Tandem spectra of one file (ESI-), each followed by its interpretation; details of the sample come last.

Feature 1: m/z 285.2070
major (> 20 %) at m/z 59.014 [C2H3O2-]; 87.009 [C3H3O3-]; 202.988; 285.208 [C16H29O4- (precursor)].
What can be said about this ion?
The ion is C16H29O4-. Confidence 0.95. RT 0.2 min. CE 30.

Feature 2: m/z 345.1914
major (> 20 %) at m/z 59.014 [C2H3O2-]; 87.009 [C3H3O3-]; 97.065 [C6H9O-]; 113.061 [C6H9O2-].
Annotation?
The ion is C17H29O7-. Confidence 0.97. RT 0.1 min. CE 30.

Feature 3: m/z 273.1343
major (> 20 %) at m/z 57.035 [C3H5O-]; 59.014 [C2H3O2-]; 87.009 [C3H3O3-]; 213.077 [C10H13O5- (C3H8O lost)]; 273.136 [C13H21O6- (precursor)].
moderate (5–20 %) at m/z 73.029 [C3H5O2-]; 87.045 [C4H7O2-]; 89.024 [C3H5O3-]; 97.066 [C6H9O-]; 99.045 [C5H7O2-]; 113.061 [C6H9O2-]; 125.097 [C8H13O-]; 129.056 [C6H9O3-]; 143.071 [C7H11O3-]; 169.087 [C9H13O3-]; 185.083; 213.149; 255.124 [C13H19O5- (H2O lost)].
Identity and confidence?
The ion is C13H21O6-. Confidence 1.00. RT 0.6 min. CE 30.

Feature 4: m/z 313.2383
major (> 20 %) at m/z 59.014 [C2H3O2-]; 87.009 [C3H3O3-]; 274.879; 278.325; 313.239 [C18H33O4- (precursor)].
Identity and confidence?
The ion is C18H33O4-. Confidence 0.90. RT 0.4 min. CE 30.

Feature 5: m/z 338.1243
major (> 20 %) at m/z 59.014 [C2H3O2-]; 101.025 [C4H5O3-]; 116.050 [C8H6N-]; 125.091; 186.053 [C8H10O5-•]; 213.970; 278.104 [C14H16NO5- (C2H4O2 lost)].
What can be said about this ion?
The ion is C16H20NO7-. Confidence 0.96. RT 0.8 min. CE 30.

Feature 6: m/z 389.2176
major (> 20 %) at m/z 59.014 [C2H3O2-].
moderate (5–20 %) at m/z 63.909; 87.009 [C3H3O3-]; 159.067 [C7H11O4-].
Annotation?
The ion is C19H33O8-. Confidence 0.97. RT 0.5 min. CE 30.

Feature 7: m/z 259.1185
major (> 20 %) at m/z 57.035 [C3H5O-]; 59.014 [C2H3O2-]; 87.008 [C3H3O3-]; 111.081 [C7H11O-]; 116.050; 143.072; 259.120 [C12H19O6- (precursor)].
moderate (5–20 %) at m/z 73.030 [C3H5O2-]; 150.154; 162.876.
Which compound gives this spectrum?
The ion is C12H19O6-. Confidence 1.00. RT 0.9 min. CE 30.

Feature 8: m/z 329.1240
major (> 20 %) at m/z 59.014 [C2H3O2-]; 73.030 [C3H5O2-]; 87.009 [C3H3O3-]; 143.072 [C7H11O3-]; 157.940.
Annotation?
The ion is C15H21O8-. Confidence 0.90. RT 0.2 min. CE 30.

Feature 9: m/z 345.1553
major (> 20 %) at m/z 57.035 [C3H5O-]; 59.014 [C2H3O2-]; 87.009 [C3H3O3-]; 113.062; 345.157 [C16H25O8- (precursor)].
moderate (5–20 %) at m/z 99.046 [C5H7O2-]; 106.847.
What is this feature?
The ion is C16H25O8-. Confidence 0.97. RT 0.0 min. CE 30.

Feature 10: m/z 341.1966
major (> 20 %) at m/z 59.014 [C2H3O2-]; 97.066 [C6H9O-]; 261.725.
Best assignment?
The ion is C18H29O6-. Confidence 0.96. RT 0.9 min. CE 30.

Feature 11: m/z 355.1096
major (> 20 %) at m/z 59.014 [C2H3O2-]; 134.047; 277.123 [C11H21N2O4S- (C2H3ClO lost)].
moderate (5–20 %) at m/z 73.029 [C3H5O2-]; 87.009 [C3H3O3-]; 92.928; 115.040 [C5H7O3-]; 146.082 [C6H12NO3-]; 296.082; 319.135.
minor (≤ 5 %) at m/z 57.035; 99.045 [C5H7O2-]; 113.061; 116.972; 130.033; 217.119 [C9H17N2O4-]; 273.135; 297.248.
What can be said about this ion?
C13H24ClN2O5S-; most likely C13H24N2O5S as [M+Cl]-. No structure assigned. Likely class: Carboxylic acids and derivatives. This ion alone may not settle the call. Confidence 0.93. RT 0.7 min. CE 30.

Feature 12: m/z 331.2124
major (> 20 %) at m/z 59.014 [C2H3O2-]; 271.192 [C15H27O4- (C2H4O2 lost)].
moderate (5–20 %) at m/z 57.035 [C3H5O-]; 87.009 [C3H3O3-]; 331.215 [C17H31O6- (precursor)].
minor (≤ 5 %) at m/z 57.904; 115.039 [C5H7O3-]; 150.935; 174.040.
What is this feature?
The ion is C17H31O6-. Confidence 0.91. RT 0.9 min. CE 30.

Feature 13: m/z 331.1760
major (> 20 %) at m/z 59.014 [C2H3O2-].
moderate (5–20 %) at m/z 86.940; 87.009 [C3H3O3-]; 108.921; 198.912; 271.117; 296.279; 331.178 [C16H27O7- (precursor)].
Identity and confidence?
The ion is C16H27O7-. Confidence 0.98. RT 0.1 min. CE 30.

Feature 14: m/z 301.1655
major (> 20 %) at m/z 59.014 [C2H3O2-]; 87.009 [C3H3O3-].
moderate (5–20 %) at m/z 57.035 [C3H5O-]; 61.988; 73.029 [C3H5O2-]; 87.045 [C4H7O2-]; 97.066 [C6H9O-]; 99.045 [C5H7O2-]; 113.060 [C6H9O2-]; 121.030 [C7H5O2-]; 127.040 [C6H7O3-]; 129.056 [C6H9O3-]; 219.976; 241.109 [C12H17O5- (C3H8O lost)]; 243.124 [C12H19O5- (C3H6O lost)]; 301.165 [C15H25O6- (precursor)].
minor (≤ 5 %) at m/z 127.077 [C7H11O2-]; 185.082 [C9H13O4-].
What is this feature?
The ion is C15H25O6-. Confidence 0.99. RT 0.1 min. CE 30.

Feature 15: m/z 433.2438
major (> 20 %) at m/z 50.982; 59.014 [C2H3O2-]; 87.009 [C3H3O3-]; 93.066; 185.021; 354.954.
Best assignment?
The ion is C21H37O9-. This ion alone may not settle the call. Confidence 0.92. RT 0.2 min. CE 30.

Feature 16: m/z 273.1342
major (> 20 %) at m/z 59.014 [C2H3O2-]; 87.009 [C3H3O3-]; 213.077 [C10H13O5- (C3H8O lost)]; 240.955; 273.135 [C13H21O6- (precursor)].
Identity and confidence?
The ion is C13H21O6-. Confidence 0.91. RT 0.0 min. CE 30.

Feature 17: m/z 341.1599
major (> 20 %) at m/z 59.014 [C2H3O2-]; 87.009 [C3H3O3-]; 252.291.
Identity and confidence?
The ion is C17H25O7-. Confidence 0.90. RT 0.2 min. CE 30.

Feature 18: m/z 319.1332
major (> 20 %) at m/z 59.014 [C2H3O2-]; 128.072 [C6H10NO2-]; 130.033 [C5H8NOS-]; 146.082 [C6H12NO3-]; 217.119 [C9H17N2O4-]; 277.123 [C11H21N2O4S- (C2H2O lost)].
moderate (5–20 %) at m/z 61.988; 70.030 [C3H4NO-]; 88.093; 129.068 [C5H9N2O2-]; 148.911; 259.114; 297.989.
What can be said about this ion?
The ion is C13H23N2O5S-. Likely class: Carboxylic acids and derivatives. Confidence 1.00. RT 0.7 min. CE 30.

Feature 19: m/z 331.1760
major (> 20 %) at m/z 59.014 [C2H3O2-]; 271.193.
moderate (5–20 %) at m/z 99.045 [C5H7O2-]; 113.060 [C6H9O2-]; 125.934; 271.118 [C13H19O6- (C3H8O lost)]; 276.731.
minor (≤ 5 %) at m/z 71.934; 86.032; 141.009.
Identity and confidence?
The ion is C16H27O7-. Confidence 0.98. RT 0.8 min. CE 30.

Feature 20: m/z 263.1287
major (> 20 %) at m/z 59.014 [C2H3O2-]; 87.045 [C4H7O2-]; 116.051; 117.154; 193.124 [C12H17O2- (C3H2O2 lost)].
moderate (5–20 %) at m/z 142.998; 241.211.
What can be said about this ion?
The ion is C15H19O4-. Confidence 0.99. RT 0.8 min. CE 30.

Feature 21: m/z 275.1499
major (> 20 %) at m/z 59.014 [C2H3O2-]; 99.045 [C5H7O2-]; 139.119; 275.150 [C13H23O6- (precursor)].
Best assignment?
The ion is C13H23O6-. Confidence 0.93. RT 0.1 min. CE 30.

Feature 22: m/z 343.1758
major (> 20 %) at m/z 59.014 [C2H3O2-]; 103.981; 251.041.
moderate (5–20 %) at m/z 73.082.
Best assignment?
The ion is C17H27O7-. Confidence 0.94. RT 0.7 min. CE 30.

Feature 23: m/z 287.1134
major (> 20 %) at m/z 59.014 [C2H3O2-]; 87.009 [C3H3O3-]; 287.114 [C13H19O7- (precursor)].
moderate (5–20 %) at m/z 57.035 [C3H5O-]; 73.029 [C3H5O2-]; 97.066 [C6H9O-]; 99.045 [C5H7O2-]; 113.061 [C6H9O2-]; 129.055 [C6H9O3-]; 143.071 [C7H11O3-]; 197.081 [C10H13O4- (C3H6O3 lost)]; 199.098 [C10H15O4- (C3H4O3 lost)]; 203.973; 227.973; 253.181.
minor (≤ 5 %) at m/z 71.014 [C3H3O2-]; 87.045 [C4H7O2-]; 145.051 [C6H9O4-].
Best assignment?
Tentative composition C13H19O7-. Confidence 0.88. RT 0.5 min. CE 30.

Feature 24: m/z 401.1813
major (> 20 %) at m/z 59.014 [C2H3O2-].
moderate (5–20 %) at m/z 83.890; 85.029 [C4H5O2-]; 192.979.
Annotation?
The ion is C19H29O9-. Confidence 0.91. RT 0.1 min. CE 30.

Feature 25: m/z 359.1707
major (> 20 %) at m/z 59.014 [C2H3O2-].
moderate (5–20 %) at m/z 57.035 [C3H5O-]; 73.029 [C3H5O2-]; 87.009 [C3H3O3-]; 87.045 [C4H7O2-]; 97.066 [C6H9O-]; 99.045 [C5H7O2-]; 113.061 [C6H9O2-]; 217.003; 276.938; 299.151; 359.173 [C17H27O8- (precursor)].
minor (≤ 5 %) at m/z 61.988; 71.014; 85.030; 129.056 [C6H9O3-]; 139.077; 143.071.
Best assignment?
The ion is C17H27O8-. Confidence 0.99. RT 0.2 min. CE 30.

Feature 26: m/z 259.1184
major (> 20 %) at m/z 59.014 [C2H3O2-]; 87.009 [C3H3O3-]; 99.045 [C5H7O2-]; 143.071 [C7H11O3-]; 259.119 [C12H19O6- (precursor)].
moderate (5–20 %) at m/z 57.035 [C3H5O-]; 73.029 [C3H5O2-]; 87.045 [C4H7O2-]; 95.050 [C6H7O-]; 97.066 [C6H9O-]; 101.025 [C4H5O3-]; 111.081 [C7H11O-]; 113.061 [C6H9O2-]; 125.061 [C7H9O2-]; 127.040 [C6H7O3-]; 153.092 [C9H13O2-]; 215.093 [C10H15O5- (C2H4O lost)]; 241.108 [C12H17O5- (H2O lost)].
What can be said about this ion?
The ion is C12H19O6-. Confidence 1.00. RT 0.5 min. CE 30.

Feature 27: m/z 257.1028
major (> 20 %) at m/z 57.035 [C3H5O-]; 59.014 [C2H3O2-]; 73.029 [C3H5O2-]; 87.009 [C3H3O3-]; 97.066 [C6H9O-]; 113.061 [C6H9O2-]; 137.061 [C8H9O2-]; 139.076 [C8H11O2-]; 153.092 [C9H13O2-]; 155.071 [C8H11O3-]; 195.103 [C11H15O3- (CH2O3 lost)]; 197.082 [C10H13O4- (C2H4O2 lost)]; 213.113 [C11H17O4- (CO2 lost)]; 239.093 [C12H15O5- (H2O lost)]; 257.104 [C12H17O6- (precursor)].
moderate (5–20 %) at m/z 83.050 [C5H7O-]; 99.045 [C5H7O2-]; 111.045 [C6H7O2-].
Identity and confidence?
The ion is C12H17O6-. Confidence 0.99. RT 0.5 min. CE 30.

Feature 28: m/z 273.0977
major (> 20 %) at m/z 59.014 [C2H3O2-]; 108.846; 153.178; 213.078 [C10H13O5- (C2H4O2 lost)]; 273.099 [C12H17O7- (precursor)].
Identity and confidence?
The ion is C12H17O7-. Confidence 0.93. RT 0.0 min. CE 30.

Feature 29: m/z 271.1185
major (> 20 %) at m/z 59.014 [C2H3O2-]; 87.009 [C3H3O3-]; 183.102 [C10H15O3- (C3H4O3 lost)]; 271.119 [C13H19O6- (precursor)].
moderate (5–20 %) at m/z 57.035 [C3H5O-]; 73.029 [C3H5O2-]; 97.066 [C6H9O-]; 99.045 [C5H7O2-]; 111.045 [C6H7O2-]; 113.061 [C6H9O2-]; 129.056 [C6H9O3-]; 173.046 [C7H9O5- (C6H10O lost)]; 211.919; 213.150; 227.129 [C12H19O4- (CO2 lost)]; 229.930; 253.110; 253.178.
What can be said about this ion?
The ion is C13H19O6-. Confidence 0.97. RT 0.4 min. CE 30.

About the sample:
Source: Caenorhabditis elegans
Instrument: Thermo Orbitrap ID-X Tribrid
Sample: method: negative mode lipidomics, C18; material: whole worms (day 1 adults); time: day 1 adult; genotype: wild type; medium: NGM plates with OP50, 51 mM NaCl; sample source: C.Elegans tissue
Project: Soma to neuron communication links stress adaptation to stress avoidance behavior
